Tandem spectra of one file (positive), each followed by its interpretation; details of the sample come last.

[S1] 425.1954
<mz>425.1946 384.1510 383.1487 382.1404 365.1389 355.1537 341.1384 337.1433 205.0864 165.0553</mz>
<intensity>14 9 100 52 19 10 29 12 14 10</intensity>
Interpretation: Ion formula probably C25H29O6+. RT = 347 s.
Peak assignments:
  m/z 425.1946 C25H29O6+ precursor
  m/z 383.1487 C22H23O6+
  m/z 382.1404 C22H22O6+•
  m/z 365.1389 C22H21O5+
  m/z 355.1537 C21H23O5+
  m/z 341.1384 C20H21O5+
  m/z 337.1433 C21H21O4+
  m/z 205.0864 C12H13O3+
  m/z 165.0553 C9H9O3+

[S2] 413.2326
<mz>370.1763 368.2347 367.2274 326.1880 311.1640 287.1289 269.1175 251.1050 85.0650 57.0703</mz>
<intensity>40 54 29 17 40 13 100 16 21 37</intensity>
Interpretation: Composition C25H33O5+; not identified further. RT = 349 s.
Peak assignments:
  m/z 370.1763 C22H26O5+•
  m/z 368.2347 C24H32O3+•
  m/z 367.2274 C24H31O3+
  m/z 326.1880 C21H26O3+•
  m/z 311.1640 C20H23O3+
  m/z 287.1289 C17H19O4+
  m/z 269.1175 C17H17O3+
  m/z 85.0650 C5H9O+
  m/z 57.0703 C4H9+

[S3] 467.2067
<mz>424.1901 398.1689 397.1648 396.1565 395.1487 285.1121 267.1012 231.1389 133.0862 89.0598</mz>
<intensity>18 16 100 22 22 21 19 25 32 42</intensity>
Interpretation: Precursor ion composition C27H31O7+; no structure assigned. RT = 385 s.
Peak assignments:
  m/z 424.1901 C25H28O6+•
  m/z 397.1648 C23H25O6+
  m/z 396.1565 C23H24O6+•
  m/z 395.1487 C23H23O6+
  m/z 285.1121 C17H17O4+
  m/z 267.1012 C17H15O3+
  m/z 231.1389 C15H19O2+

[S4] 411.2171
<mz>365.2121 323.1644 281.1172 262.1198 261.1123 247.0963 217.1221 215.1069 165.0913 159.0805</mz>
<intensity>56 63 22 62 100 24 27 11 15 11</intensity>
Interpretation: Ion formula probably C25H31O5+. RT = 395 s.
Peak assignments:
  m/z 365.2121 C24H29O3+
  m/z 323.1644 C21H23O3+
  m/z 281.1172 C18H17O3+
  m/z 262.1198 C15H18O4+•
  m/z 261.1123 C15H17O4+
  m/z 247.0963 C14H15O4+
  m/z 217.1221 C14H17O2+
  m/z 215.1069 C14H15O2+
  m/z 165.0913 C10H13O2+
  m/z 159.0805 C11H11O+

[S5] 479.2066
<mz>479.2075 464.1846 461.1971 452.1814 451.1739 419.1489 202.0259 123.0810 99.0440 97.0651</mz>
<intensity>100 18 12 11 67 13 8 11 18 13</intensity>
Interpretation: Precursor ion composition C28H31O7+; no structure assigned. RT = 397 s.
Peak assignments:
  m/z 479.2075 C28H31O7+ precursor
  m/z 464.1846 C27H28O7+•
  m/z 461.1971 C28H29O6+
  m/z 451.1739 C26H27O7+
  m/z 419.1489 C25H23O6+
  m/z 202.0259 C11H6O4+•
  m/z 99.0440 C5H7O2+
  m/z 97.0651 C6H9O+

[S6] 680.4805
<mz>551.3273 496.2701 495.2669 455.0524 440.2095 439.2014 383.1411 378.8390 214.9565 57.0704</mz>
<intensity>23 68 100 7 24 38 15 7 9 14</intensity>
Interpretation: Composition C42H67NO4P+; not identified further. Another ion of the same compound would help confirm this. RT = 575 s.
Peak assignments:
  m/z 551.3273 C34H48O4P+
  m/z 495.2669 C30H40O4P+
  m/z 383.1411 C22H24O4P+
  m/z 57.0704 C4H9+

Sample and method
Species: Homo sapiens
MS platform: Q Exactive
Treatment: peroxymonosulfate bleaching
Method: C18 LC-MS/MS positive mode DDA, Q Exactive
Material: tooth crown (enamel and dentin)
Project: phase 3 300 human teeth samples
Accession: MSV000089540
